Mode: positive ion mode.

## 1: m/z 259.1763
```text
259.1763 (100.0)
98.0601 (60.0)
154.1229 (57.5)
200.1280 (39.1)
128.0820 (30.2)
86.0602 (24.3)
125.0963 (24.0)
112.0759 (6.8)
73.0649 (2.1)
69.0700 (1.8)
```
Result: C11H23N4O3+; most likely C11H22N4O3 as [M+H]+. No structure assigned. Likely class: Carboxylic acids and derivatives. (p = 0.98). Retention time: 2.5 min.
Assigned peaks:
  m/z 86.0602 C4H8NO+ (loss of C7H15N3O2)
  m/z 98.0601 C5H8NO+ (loss of C6H15N3O2)
  m/z 112.0759 C6H10NO+ (loss of C5H13N3O2)
  m/z 125.0963 C8H13O+ (loss of C3H10N4O2)
  m/z 128.0820 C5H10N3O+ (loss of C6H13NO2)
  m/z 154.1229 C9H16NO+ (loss of C2H7N3O2)
  m/z 200.1280 C10H18NO3+ (loss of CH5N3)
  m/z 259.1763 C11H23N4O3+ (precursor)
Chance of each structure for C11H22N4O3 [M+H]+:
  CC(C)CC(NC(=O)CCCN=C(N)N)C(=O)O (in silico), p=0.20
  none of these, p=0.80

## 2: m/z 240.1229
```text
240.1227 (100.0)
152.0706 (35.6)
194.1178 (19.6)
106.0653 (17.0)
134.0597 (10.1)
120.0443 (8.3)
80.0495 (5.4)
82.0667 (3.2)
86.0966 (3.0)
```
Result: C12H18NO4+; most likely C12H17NO4 as [M+H]+. No structure assigned. (p = 0.95). Retention time: 2.8 min.
Assigned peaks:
  m/z 80.0495 C5H6N+ (loss of C7H12O4)
  m/z 86.0966 C5H12N+ (loss of C7H6O4)
  m/z 106.0653 C7H8N+ (loss of C5H10O4)
  m/z 120.0443 C7H6NO+ (loss of C5H12O3)
  m/z 134.0597 C8H8NO+ (loss of C4H10O3)
  m/z 152.0706 C8H10NO2+ (loss of C4H8O2)
  m/z 194.1178 C11H16NO2+ (loss of CH2O2)
  m/z 240.1227 C12H18NO4+ (precursor)
Chance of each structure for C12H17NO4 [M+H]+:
  CC1=C(C(=O)O)C(C(C)C)C(C(=O)O)=C(C)N1, p=0.16
  CCCC1C(C(=O)O)=C(C)NC(C)=C1C(=O)O, p=0.10
  none of these, p=0.74

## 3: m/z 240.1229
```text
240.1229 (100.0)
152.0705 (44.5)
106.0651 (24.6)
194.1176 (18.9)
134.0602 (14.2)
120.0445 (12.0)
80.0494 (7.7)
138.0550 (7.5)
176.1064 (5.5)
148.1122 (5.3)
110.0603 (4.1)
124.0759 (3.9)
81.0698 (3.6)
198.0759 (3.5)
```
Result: C12H18NO4+; most likely C12H17NO4 as [M+H]+. No structure assigned. (p = 0.95). Retention time: 3.8 min.
Assigned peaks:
  m/z 80.0494 C5H6N+ (loss of C7H12O4)
  m/z 81.0698 C6H9+ (loss of C6H9NO4)
  m/z 106.0651 C7H8N+ (loss of C5H10O4)
  m/z 110.0603 C6H8NO+ (loss of C6H10O3)
  m/z 120.0445 C7H6NO+ (loss of C5H12O3)
  m/z 124.0759 C7H10NO+ (loss of C5H8O3)
  m/z 134.0602 C8H8NO+ (loss of C4H10O3)
  m/z 138.0550 C7H8NO2+ (loss of C5H10O2)
  m/z 148.1122 C10H14N+ (loss of C2H4O4)
  m/z 152.0705 C8H10NO2+ (loss of C4H8O2)
  m/z 176.1064 C11H14NO+ (loss of CH2O2 + H2O)
  m/z 194.1176 C11H16NO2+ (loss of CH2O2)
  m/z 198.0759 C9H12NO4+ (loss of C3H6)
  m/z 240.1229 C12H18NO4+ (precursor)
Chance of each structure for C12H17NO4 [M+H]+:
  CC1=C(C(=O)O)C(C(C)C)C(C(=O)O)=C(C)N1, p=0.16
  CCCC1C(C(=O)O)=C(C)NC(C)=C1C(=O)O, p=0.10
  none of these, p=0.74

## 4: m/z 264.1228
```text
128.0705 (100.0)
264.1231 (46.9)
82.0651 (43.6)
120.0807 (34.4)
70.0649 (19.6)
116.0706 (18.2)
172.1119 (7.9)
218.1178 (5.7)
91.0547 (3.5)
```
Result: C14H18NO4+; most likely C14H17NO4 as [M+H]+. No structure assigned. (p = 0.99). Retention time: 3.9 min.
Assigned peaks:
  m/z 70.0649 C4H8N+ (loss of C10H10O4)
  m/z 82.0651 C5H8N+ (loss of C9H10O4)
  m/z 116.0706 C5H10NO2+ (loss of C9H8O2)
  m/z 120.0807 C8H10N+ (loss of C6H8O4)
  m/z 128.0705 C6H10NO2+ (loss of C8H8O2)
  m/z 172.1119 C12H14N+ (loss of C2H4O4)
  m/z 218.1178 C13H16NO2+ (loss of CH2O2)
  m/z 264.1231 C14H18NO4+ (precursor)
Chance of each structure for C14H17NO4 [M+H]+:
  O=C(O)C(CN1CCCC1C(=O)O)c1ccccc1 (in silico), p=0.09
  O=C(O)C1CCCN1C(Cc1ccccc1)C(=O)O, p=0.04
  none of these, p=0.87

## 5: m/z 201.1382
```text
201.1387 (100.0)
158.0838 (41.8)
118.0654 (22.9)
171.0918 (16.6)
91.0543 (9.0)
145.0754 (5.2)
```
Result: C13H17N2+; most likely C13H16N2 as [M+H]+. No structure assigned. (p = 0.99). Retention time: 5.6 min.
Assigned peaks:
  m/z 91.0543 C7H7+ (loss of C6H10N2)
  m/z 118.0654 C8H8N+ (loss of C5H9N)
  m/z 145.0754 C9H9N2+ (loss of C4H8)
  m/z 158.0838 C10H10N2+•
  m/z 171.0918 C11H11N2+ (loss of C2H6)
  m/z 201.1387 C13H17N2+ (precursor)
Chance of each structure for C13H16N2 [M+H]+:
  2-butyl-5-phenyl-1H-imidazole, CCCCc1ncc(-c2ccccc2)[nH]1, p=0.28
  2-(2-methylpropyl)-5-phenyl-1H-imidazole, CC(C)Cc1ncc(-c2ccccc2)[nH]1, p=0.04
  2-butan-2-yl-5-phenyl-1H-imidazole, CCC(C)c1ncc(-c2ccccc2)[nH]1, p=0.03
  none of these, p=0.65

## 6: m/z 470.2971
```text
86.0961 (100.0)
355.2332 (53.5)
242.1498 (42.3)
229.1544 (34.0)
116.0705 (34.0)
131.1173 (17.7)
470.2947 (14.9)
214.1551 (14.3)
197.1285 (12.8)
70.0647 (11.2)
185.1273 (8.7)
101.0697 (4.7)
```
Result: C22H40N5O6+; most likely C22H39N5O6 as [M+H]+. No structure assigned. (p = 0.99). Retention time: 6.1 min.
Assigned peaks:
  m/z 70.0647 C4H8N+
  m/z 86.0961 C5H12N+
  m/z 116.0705 C5H10NO2+
  m/z 131.1173 C6H15N2O+
  m/z 197.1285 C10H17N2O2+
  m/z 214.1551 C10H20N3O2+
  m/z 229.1544 C11H21N2O3+
  m/z 242.1498 C11H20N3O3+
  m/z 355.2332 C17H31N4O4+ (loss of C5H9NO2)
  m/z 470.2947 C22H40N5O6+ (precursor)

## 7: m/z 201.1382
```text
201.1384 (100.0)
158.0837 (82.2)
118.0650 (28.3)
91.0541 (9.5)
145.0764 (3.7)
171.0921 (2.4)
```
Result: C13H17N2+; most likely C13H16N2 as [M+H]+. No structure assigned. (p = 1.00). Retention time: 6.1 min.
Assigned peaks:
  m/z 91.0541 C7H7+ (loss of C6H10N2)
  m/z 118.0650 C8H8N+ (loss of C5H9N)
  m/z 145.0764 C9H9N2+ (loss of C4H8)
  m/z 158.0837 C10H10N2+•
  m/z 201.1384 C13H17N2+ (precursor)
Chance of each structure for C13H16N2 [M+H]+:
  2-butyl-5-phenyl-1H-imidazole, CCCCc1ncc(-c2ccccc2)[nH]1, p=0.42
  2-(2-methylpropyl)-5-phenyl-1H-imidazole, CC(C)Cc1ncc(-c2ccccc2)[nH]1, p=0.04
  2-butan-2-yl-5-phenyl-1H-imidazole, CCC(C)c1ncc(-c2ccccc2)[nH]1, p=0.03
  none of these, p=0.51

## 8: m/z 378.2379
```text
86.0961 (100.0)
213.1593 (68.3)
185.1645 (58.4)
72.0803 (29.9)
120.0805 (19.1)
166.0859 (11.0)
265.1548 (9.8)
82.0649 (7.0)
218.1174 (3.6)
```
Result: C20H32N3O4+; most likely C20H31N3O4 as [M+H]+. No structure assigned. (p = 0.99). Retention time: 6.1 min.
Assigned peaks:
  m/z 72.0803 C4H10N+
  m/z 82.0649 C5H8N+
  m/z 86.0961 C5H12N+
  m/z 120.0805 C8H10N+
  m/z 166.0859 C9H12NO2+
  m/z 185.1645 C10H21N2O+ (loss of C10H11NO3)
  m/z 213.1593 C11H21N2O2+ (loss of C9H11NO2)
  m/z 265.1548 C14H21N2O3+ (loss of C6H11NO)
Chance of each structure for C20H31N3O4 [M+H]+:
  Ile-Val-Phe, CCC(C)C(N)C(=O)NC(C(=O)NC(Cc1ccccc1)C(=O)O)C(C)C, p=0.44
  Leu-Val-Phe, CC(C)CC(N)C(=O)NC(C(=O)NC(Cc1ccccc1)C(=O)O)C(C)C, p=0.04
  Val-Ile-Phe, CCC(C)C(NC(=O)C(N)C(C)C)C(=O)NC(Cc1ccccc1)C(=O)O, p=0.03
  none of these, p=0.49

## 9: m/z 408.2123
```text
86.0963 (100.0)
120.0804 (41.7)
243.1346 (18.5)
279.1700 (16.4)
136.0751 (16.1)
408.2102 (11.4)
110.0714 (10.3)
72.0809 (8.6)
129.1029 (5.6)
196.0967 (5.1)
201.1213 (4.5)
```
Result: C20H30N3O6+; most likely C20H29N3O6 as [M+H]+. No structure assigned. (p = 0.97). Retention time: 6.2 min.
Assigned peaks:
  m/z 72.0809 C4H10N+
  m/z 86.0963 C5H12N+
  m/z 110.0714 C5H8N3+
  m/z 120.0804 C8H10N+
  m/z 129.1029 C6H13N2O+
  m/z 136.0751 C8H10NO+
  m/z 196.0967 C10H14NO3+
  m/z 243.1346 C11H19N2O4+ (loss of C9H11NO2)
  m/z 279.1700 C15H23N2O3+ (loss of C5H7NO3)
  m/z 408.2102 C20H30N3O6+ (precursor)
Chance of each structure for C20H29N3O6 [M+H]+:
  CC(C)CC(NC(=O)CCC(N)C(=O)O)C(=O)NC(Cc1ccccc1)C(=O)O (in silico), p=0.20
  CCC(C)C(NC(=O)CCC(N)C(=O)O)C(=O)NC(Cc1ccccc1)C(=O)O, p=0.12
  none of these, p=0.68

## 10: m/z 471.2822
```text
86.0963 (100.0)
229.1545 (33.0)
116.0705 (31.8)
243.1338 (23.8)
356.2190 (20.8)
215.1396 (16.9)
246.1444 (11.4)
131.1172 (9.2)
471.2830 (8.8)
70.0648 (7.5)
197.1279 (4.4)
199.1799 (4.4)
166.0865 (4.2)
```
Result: C22H39N4O7+; most likely C22H38N4O7 as [M+H]+. No structure assigned. (p = 0.98). Retention time: 6.2 min.
Assigned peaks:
  m/z 70.0648 C4H8N+
  m/z 86.0963 C5H12N+
  m/z 116.0705 C5H10NO2+
  m/z 131.1172 C6H15N2O+
  m/z 166.0865 C9H12NO2+
  m/z 197.1279 C10H17N2O2+
  m/z 199.1799 C11H23N2O+
  m/z 215.1396 C10H19N2O3+
  m/z 229.1545 C11H21N2O3+
  m/z 243.1338 C11H19N2O4+
  m/z 246.1444 C10H20N3O4+
  m/z 356.2190 C17H30N3O5+ (loss of C5H9NO2)
  m/z 471.2830 C22H39N4O7+ (precursor)

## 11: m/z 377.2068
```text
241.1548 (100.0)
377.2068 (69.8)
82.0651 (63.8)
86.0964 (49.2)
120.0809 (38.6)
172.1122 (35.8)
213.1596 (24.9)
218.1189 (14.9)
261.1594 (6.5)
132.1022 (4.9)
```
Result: C20H29N2O5+; most likely C20H28N2O5 as [M+H]+. No structure assigned. Likely class: Carboxylic acids and derivatives. (p = 0.95). Retention time: 6.2 min.
Assigned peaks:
  m/z 82.0651 C5H8N+
  m/z 86.0964 C5H12N+
  m/z 120.0809 C8H10N+
  m/z 132.1022 C6H14NO2+
  m/z 172.1122 C12H14N+
  m/z 213.1596 C11H21N2O2+ (loss of C9H8O3)
  m/z 241.1548 C12H21N2O3+ (loss of C8H8O2)
  m/z 261.1594 C15H21N2O2+ (loss of C5H8O3)
  m/z 377.2068 C20H29N2O5+ (precursor)

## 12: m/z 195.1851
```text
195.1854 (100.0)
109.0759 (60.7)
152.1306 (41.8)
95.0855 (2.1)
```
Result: The ion is C12H23N2+. Likely class: Azoles. (p = 1.00). Retention time: 6.6 min.
Assigned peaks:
  m/z 109.0759 C6H9N2+ (loss of C6H14)
  m/z 195.1854 C12H23N2+ (precursor)

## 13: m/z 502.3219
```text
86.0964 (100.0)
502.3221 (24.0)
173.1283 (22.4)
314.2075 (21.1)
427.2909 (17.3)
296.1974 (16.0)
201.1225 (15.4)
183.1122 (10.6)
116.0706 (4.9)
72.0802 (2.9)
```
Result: C23H44N5O7+; most likely C23H43N5O7 as [M+H]+. No structure assigned. (p = 0.99). Retention time: 6.6 min.
Assigned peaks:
  m/z 86.0964 C5H12N+
  m/z 116.0706 C5H10NO2+
  m/z 173.1283 C8H17N2O2+
  m/z 183.1122 C9H15N2O2+
  m/z 201.1225 C9H17N2O3+
  m/z 296.1974 C15H26N3O3+
  m/z 314.2075 C15H28N3O4+ (loss of C8H16N2O3)
  m/z 427.2909 C21H39N4O5+ (loss of C2H5NO2)
  m/z 502.3221 C23H44N5O7+ (precursor)

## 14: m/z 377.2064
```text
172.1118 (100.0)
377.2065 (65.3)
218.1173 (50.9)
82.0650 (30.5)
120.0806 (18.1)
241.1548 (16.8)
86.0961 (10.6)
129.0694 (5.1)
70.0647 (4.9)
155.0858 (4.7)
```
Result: C20H29N2O5+; most likely C20H28N2O5 as [M+H]+. No structure assigned. (p = 0.96). Retention time: 6.6 min.
Assigned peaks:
  m/z 70.0647 C4H8N+
  m/z 82.0650 C5H8N+
  m/z 86.0961 C5H12N+
  m/z 120.0806 C8H10N+
  m/z 129.0694 C10H9+
  m/z 155.0858 C12H11+
  m/z 172.1118 C12H14N+
  m/z 218.1173 C13H16NO2+ (loss of C7H13NO3)
  m/z 241.1548 C12H21N2O3+ (loss of C8H8O2)
  m/z 377.2065 C20H29N2O5+ (precursor)

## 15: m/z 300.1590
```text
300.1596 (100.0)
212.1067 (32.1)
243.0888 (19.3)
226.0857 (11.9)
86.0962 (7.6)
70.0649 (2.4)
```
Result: The ion is C18H22NO3+. (p = 1.00). Retention time: 6.9 min.
Assigned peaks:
  m/z 70.0649 C4H8N+
  m/z 86.0962 C5H12N+
  m/z 212.1067 C14H14NO+ (loss of C4H8O2)
  m/z 226.0857 C14H12NO2+ (loss of C4H10O)
  m/z 243.0888 C14H13NO3+•
  m/z 300.1596 C18H22NO3+ (precursor)

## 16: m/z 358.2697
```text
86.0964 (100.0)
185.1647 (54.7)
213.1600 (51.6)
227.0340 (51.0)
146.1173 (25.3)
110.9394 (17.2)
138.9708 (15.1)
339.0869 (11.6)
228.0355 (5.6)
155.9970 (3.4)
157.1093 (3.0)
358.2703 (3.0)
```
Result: C18H36N3O4+; most likely C18H35N3O4 as [M+H]+. No structure assigned. Likely class: Polypeptides. (p = 0.99). Retention time: 7.0 min.
Assigned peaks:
  m/z 86.0964 C5H12N+
  m/z 146.1173 C7H16NO2+
  m/z 185.1647 C10H21N2O+ (loss of C8H15NO3)
  m/z 213.1600 C11H21N2O2+ (loss of C7H15NO2)
  m/z 358.2703 C18H36N3O4+ (precursor)

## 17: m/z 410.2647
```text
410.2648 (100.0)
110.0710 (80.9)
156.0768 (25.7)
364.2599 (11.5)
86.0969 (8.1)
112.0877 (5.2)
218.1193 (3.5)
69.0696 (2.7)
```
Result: C21H36N3O5+; most likely C21H35N3O5 as [M+H]+. No structure assigned. (p = 0.96). Retention time: 7.1 min.
Assigned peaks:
  m/z 86.0969 C5H12N+
  m/z 110.0710 C5H8N3+
  m/z 112.0877 C5H10N3+
  m/z 156.0768 C6H10N3O2+
  m/z 364.2599 C20H34N3O3+ (loss of CH2O2)
  m/z 410.2648 C21H36N3O5+ (precursor)
Chance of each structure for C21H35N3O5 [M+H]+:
  O=C(O)CCCCCCCCCCCCCC(=O)NC(Cc1cnc[nH]1)C(=O)O (in silico), p=0.21
  none of these, p=0.79

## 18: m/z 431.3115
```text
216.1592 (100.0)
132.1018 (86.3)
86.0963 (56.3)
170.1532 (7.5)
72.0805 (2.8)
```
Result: The ion is C22H43N2O6+. Likely class: Carboxylic acids and derivatives. (p = 0.99). Retention time: 7.3 min.
Assigned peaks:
  m/z 86.0963 C5H12N+
  m/z 132.1018 C6H14NO2+
  m/z 170.1532 C10H20NO+
  m/z 216.1592 C11H22NO3+

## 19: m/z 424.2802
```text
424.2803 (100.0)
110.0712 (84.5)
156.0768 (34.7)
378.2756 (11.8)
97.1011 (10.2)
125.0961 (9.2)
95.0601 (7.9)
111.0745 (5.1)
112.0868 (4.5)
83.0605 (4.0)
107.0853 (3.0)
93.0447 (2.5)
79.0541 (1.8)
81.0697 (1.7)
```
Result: C22H38N3O5+; most likely C22H37N3O5 as [M+H]+. No structure assigned. (p = 0.98). Retention time: 7.4 min.
Assigned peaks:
  m/z 83.0605 C4H7N2+
  m/z 95.0601 C5H7N2+
  m/z 97.1011 C7H13+
  m/z 110.0712 C5H8N3+
  m/z 112.0868 C5H10N3+
  m/z 125.0961 C8H13O+
  m/z 156.0768 C6H10N3O2+
  m/z 378.2756 C21H36N3O3+ (loss of CH2O2)
  m/z 424.2803 C22H38N3O5+ (precursor)
Chance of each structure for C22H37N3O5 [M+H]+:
  O=C(O)CCCCCCCCCCCCCCC(=O)NC(Cc1cnc[nH]1)C(=O)O (in silico), p=0.13
  CCCCCCCC(=O)OCCCCCCCC(=O)NC(Cc1cnc[nH]1)C(=O)O (in silico), p=0.03
  none of these, p=0.84

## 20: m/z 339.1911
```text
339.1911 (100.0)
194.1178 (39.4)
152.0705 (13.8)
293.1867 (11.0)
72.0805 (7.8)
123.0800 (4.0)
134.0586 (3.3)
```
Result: C17H27N2O5+; most likely C17H26N2O5 as [M+H]+. No structure assigned. (p = 0.83). Retention time: 7.5 min.
Assigned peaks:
  m/z 72.0805 C4H10N+
  m/z 123.0800 C8H11O+
  m/z 152.0705 C8H10NO2+ (loss of C9H17NO3)
  m/z 194.1178 C11H16NO2+ (loss of C6H11NO3)
  m/z 293.1867 C16H25N2O3+ (loss of CH2O2)
  m/z 339.1911 C17H27N2O5+ (precursor)

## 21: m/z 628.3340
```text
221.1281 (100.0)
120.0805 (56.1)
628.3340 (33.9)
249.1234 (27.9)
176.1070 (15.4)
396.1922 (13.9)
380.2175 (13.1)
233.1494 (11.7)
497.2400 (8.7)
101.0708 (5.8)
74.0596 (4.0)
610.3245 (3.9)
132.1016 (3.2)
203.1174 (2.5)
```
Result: C32H46N5O8+; most likely C32H45N5O8 as [M+H]+. No structure assigned. (p = 0.99). Retention time: 7.8 min.
Assigned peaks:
  m/z 74.0596 C3H8NO+
  m/z 101.0708 C4H9N2O+
  m/z 120.0805 C8H10N+
  m/z 176.1070 C11H14NO+
  m/z 221.1281 C12H17N2O2+
  m/z 233.1494 C10H21N2O4+
  m/z 249.1234 C13H17N2O3+
  m/z 380.2175 C19H30N3O5+
  m/z 396.1922 C22H26N3O4+
  m/z 628.3340 C32H46N5O8+ (precursor)
Chance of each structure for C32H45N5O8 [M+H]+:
  CC(C)CC(NC(=O)C(NC(=O)C(Cc1ccccc1)NC(=O)C(Cc1ccccc1)NC(=O)C(N)C(C)O)C(C)O)C(=O)O (in silico), p=0.09
  CCC(C)C(NC(=O)C(NC(=O)C(Cc1ccccc1)NC(=O)C(Cc1ccccc1)NC(=O)C(N)C(C)O)C(C)O)C(=O)O (in silico), p=0.08
  none of these, p=0.83

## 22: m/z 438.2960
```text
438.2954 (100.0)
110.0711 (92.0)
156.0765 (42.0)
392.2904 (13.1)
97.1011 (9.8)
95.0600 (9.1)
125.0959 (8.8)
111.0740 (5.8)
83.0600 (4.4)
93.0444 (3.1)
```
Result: C23H40N3O5+; most likely C23H39N3O5 as [M+H]+. No structure assigned. (p = 0.96). Retention time: 8.1 min.
Assigned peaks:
  m/z 83.0600 C4H7N2+
  m/z 95.0600 C5H7N2+
  m/z 97.1011 C7H13+
  m/z 110.0711 C5H8N3+
  m/z 125.0959 C8H13O+
  m/z 156.0765 C6H10N3O2+
  m/z 392.2904 C22H38N3O3+ (loss of CH2O2)
  m/z 438.2954 C23H40N3O5+ (precursor)
Chance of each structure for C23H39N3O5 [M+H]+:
  O=C(O)CCCCCCCCCCCCCCCC(=O)NC(Cc1cnc[nH]1)C(=O)O (in silico), p=0.12
  CCCCCCCCOC(=O)CCCCCCCC(=O)NC(Cc1cnc[nH]1)C(=O)O (in silico), p=0.04
  none of these, p=0.84

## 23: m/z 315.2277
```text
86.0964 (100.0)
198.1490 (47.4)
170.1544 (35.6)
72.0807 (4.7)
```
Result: C16H31N2O4+; most likely C16H30N2O4 as [M+H]+. No structure assigned. (p = 0.99). Retention time: 8.1 min.
Assigned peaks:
  m/z 72.0807 C4H10N+
  m/z 86.0964 C5H12N+
  m/z 170.1544 C10H20NO+ (loss of C6H11NO3)
  m/z 198.1490 C11H20NO2+ (loss of C5H11NO2)

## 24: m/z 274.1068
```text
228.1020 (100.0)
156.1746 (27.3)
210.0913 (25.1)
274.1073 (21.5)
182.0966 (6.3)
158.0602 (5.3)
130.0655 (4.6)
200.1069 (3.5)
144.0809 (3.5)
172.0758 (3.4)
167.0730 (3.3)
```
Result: C15H16NO4+; most likely C15H15NO4 as [M+H]+. No structure assigned. (p = 0.91). Retention time: 8.1 min.
Assigned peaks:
  m/z 130.0655 C9H8N+ (loss of C6H8O4)
  m/z 158.0602 C10H8NO+ (loss of C5H8O3)
  m/z 182.0966 C13H12N+ (loss of C2H4O4)
  m/z 210.0913 C14H12NO+ (loss of CH2O2 + H2O)
  m/z 228.1020 C14H14NO2+ (loss of CH2O2)
  m/z 274.1073 C15H16NO4+ (precursor)
Chance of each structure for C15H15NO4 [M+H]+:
  2-(1-ethyl-4-oxo-9H-pyrano[3,4-b]indol-1-yl)acetic acid, CCC1(CC(=O)O)OCC(=O)c2c1[nH]c1ccccc21, p=0.17
  none of these, p=0.83

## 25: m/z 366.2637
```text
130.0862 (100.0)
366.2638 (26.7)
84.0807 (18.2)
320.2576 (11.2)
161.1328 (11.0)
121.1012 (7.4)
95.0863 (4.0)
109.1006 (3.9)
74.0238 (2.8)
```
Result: C21H36NO4+; most likely C21H35NO4 as [M+H]+. No structure assigned. (p = 0.84). Retention time: 8.4 min.
Assigned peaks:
  m/z 84.0807 C5H10N+
  m/z 95.0863 C7H11+
  m/z 121.1012 C9H13+
  m/z 130.0862 C6H12NO2+
  m/z 161.1328 C12H17+
  m/z 320.2576 C20H34NO2+ (loss of CH2O2)
  m/z 366.2638 C21H36NO4+ (precursor)

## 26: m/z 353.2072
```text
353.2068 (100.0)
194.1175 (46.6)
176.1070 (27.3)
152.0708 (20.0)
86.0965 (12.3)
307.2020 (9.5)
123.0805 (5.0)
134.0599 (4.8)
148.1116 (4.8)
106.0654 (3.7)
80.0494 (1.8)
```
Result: C18H29N2O5+; most likely C18H28N2O5 as [M+H]+. No structure assigned. (p = 0.82). Retention time: 8.5 min.
Assigned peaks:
  m/z 86.0965 C5H12N+
  m/z 106.0654 C7H8N+
  m/z 123.0805 C8H11O+
  m/z 134.0599 C8H8NO+
  m/z 148.1116 C10H14N+
  m/z 152.0708 C8H10NO2+
  m/z 176.1070 C11H14NO+ (loss of C7H15NO4)
  m/z 194.1175 C11H16NO2+ (loss of C7H13NO3)
  m/z 307.2020 C17H27N2O3+ (loss of CH2O2)
  m/z 353.2068 C18H29N2O5+ (precursor)

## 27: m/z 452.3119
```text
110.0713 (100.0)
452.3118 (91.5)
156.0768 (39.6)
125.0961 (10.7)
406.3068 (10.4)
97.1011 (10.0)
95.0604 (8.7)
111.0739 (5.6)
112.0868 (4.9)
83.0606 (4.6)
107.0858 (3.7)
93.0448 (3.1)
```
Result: C24H42N3O5+; most likely C24H41N3O5 as [M+H]+. No structure assigned. (p = 0.90). Retention time: 9.0 min.
Assigned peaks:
  m/z 83.0606 C4H7N2+
  m/z 95.0604 C5H7N2+
  m/z 97.1011 C7H13+
  m/z 110.0713 C5H8N3+
  m/z 112.0868 C5H10N3+
  m/z 125.0961 C8H13O+
  m/z 156.0768 C6H10N3O2+
  m/z 406.3068 C23H40N3O3+ (loss of CH2O2)
  m/z 452.3118 C24H42N3O5+ (precursor)
Chance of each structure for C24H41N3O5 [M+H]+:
  O=C(O)CCCCCCCCCCCCCCCCC(=O)NC(Cc1cnc[nH]1)C(=O)O (in silico), p=0.09
  O=C(CCCCCCCC1OC1CCCCCCCCO)NC(Cc1cnc[nH]1)C(=O)O (in silico), p=0.05
  none of these, p=0.86

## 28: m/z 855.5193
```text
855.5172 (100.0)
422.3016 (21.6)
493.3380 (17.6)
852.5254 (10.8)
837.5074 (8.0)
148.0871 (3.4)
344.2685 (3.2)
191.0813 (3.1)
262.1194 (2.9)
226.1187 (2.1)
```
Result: No confident match or formula. Retention time: 9.5 min.

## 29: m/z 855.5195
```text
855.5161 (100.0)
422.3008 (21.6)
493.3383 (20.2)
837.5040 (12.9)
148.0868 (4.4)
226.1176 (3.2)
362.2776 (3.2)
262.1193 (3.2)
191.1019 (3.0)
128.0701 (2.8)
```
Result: Unknown. Retention time: 9.5 min.

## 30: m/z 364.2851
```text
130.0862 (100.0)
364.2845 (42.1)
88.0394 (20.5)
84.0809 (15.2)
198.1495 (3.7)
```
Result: The ion is C22H38NO3+. (p = 0.99). Retention time: 9.7 min.
Assigned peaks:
  m/z 84.0809 C5H10N+
  m/z 88.0394 C3H6NO2+
  m/z 130.0862 C6H12NO2+
  m/z 364.2845 C22H38NO3+ (precursor)

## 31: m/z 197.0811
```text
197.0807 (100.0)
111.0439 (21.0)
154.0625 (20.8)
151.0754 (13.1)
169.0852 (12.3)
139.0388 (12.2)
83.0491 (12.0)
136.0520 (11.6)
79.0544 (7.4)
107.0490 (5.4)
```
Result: C10H13O4+; most likely C10H12O4 as [M+H]+. No structure assigned. (p = 0.95). Retention time: 10.0 min.
Assigned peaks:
  m/z 79.0544 C6H7+ (loss of C4H6O4)
  m/z 83.0491 C5H7O+ (loss of C5H6O3)
  m/z 107.0490 C7H7O+ (loss of C3H6O3)
  m/z 111.0439 C6H7O2+ (loss of C4H6O2)
  m/z 136.0520 C8H8O2+•
  m/z 139.0388 C7H7O3+ (loss of C3H6O)
  m/z 151.0754 C9H11O2+ (loss of CH2O2)
  m/z 154.0625 C8H10O3+•
  m/z 169.0852 C9H13O3+ (loss of CO)
  m/z 197.0807 C10H13O4+ (precursor)
Chance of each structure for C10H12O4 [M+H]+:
  2,6-dimethoxy-3,5-dimethylcyclohexa-2,5-diene-1,4-dione, COC1=C(C)C(=O)C(C)=C(OC)C1=O, p=0.06
  4,5-dimethoxy-3,6-dimethylcyclohexa-3,5-diene-1,2-dione, COC1=C(C)C(=O)C(=O)C(C)=C1OC, p=0.04
  none of these, p=0.90

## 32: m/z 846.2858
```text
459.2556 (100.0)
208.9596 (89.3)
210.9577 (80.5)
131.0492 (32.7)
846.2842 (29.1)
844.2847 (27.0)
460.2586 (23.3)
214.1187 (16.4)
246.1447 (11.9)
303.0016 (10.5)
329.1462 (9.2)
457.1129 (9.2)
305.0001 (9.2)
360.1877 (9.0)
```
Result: Unknown. Retention time: 10.4 min.

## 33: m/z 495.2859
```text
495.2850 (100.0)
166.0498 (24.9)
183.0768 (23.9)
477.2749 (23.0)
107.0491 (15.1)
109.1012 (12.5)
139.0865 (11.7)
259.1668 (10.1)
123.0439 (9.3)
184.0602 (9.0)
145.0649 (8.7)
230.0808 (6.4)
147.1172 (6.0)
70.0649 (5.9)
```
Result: C29H39N2O5+; most likely C29H38N2O5 as [M+H]+. No structure assigned. (p = 0.94). Retention time: 10.6 min.
Assigned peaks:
  m/z 70.0649 C4H8N+
  m/z 107.0491 C7H7O+
  m/z 109.1012 C8H13+
  m/z 123.0439 C7H7O2+
  m/z 139.0865 C7H11N2O+
  m/z 145.0649 C10H9O+
  m/z 147.1172 C11H15+
  m/z 166.0498 C8H8NO3+
  m/z 183.0768 C8H11N2O3+
  m/z 184.0602 C8H10NO4+
  m/z 230.0808 C13H12NO3+
  m/z 259.1668 C12H23N2O4+
  m/z 477.2749 C29H37N2O4+ (loss of H2O)
  m/z 495.2850 C29H39N2O5+ (precursor)
Chance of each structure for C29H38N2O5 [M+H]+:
  Ikarugamycin epoxide, CCC1C(C)CC2C3CC4C=CC(O)=C5C(=O)NC(CCCNC(=O)C=CCC4C3C3OC3C12)C5=O, p=0.18
  Xanthobaccin C, CCC1CC2CC3C4CC=CC(=O)NCCCC5NC(=O)C(=C5O)C(=O)C=CC4CC(=O)C3C2C1C, p=0.04
  none of these, p=0.78

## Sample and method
Organism or sample type: Pseudoalteromonas
MS platform: impact II
Preparation in this study: Cultures on agar or in broth extracted with 2:2:1 MeOH:EtOAc:H2O, wet or lyophilized; LC-MS/MS on a Bruker impact II QTOF.
Medium: agar
Strain: DL2-H6
Extract: Wet
Study: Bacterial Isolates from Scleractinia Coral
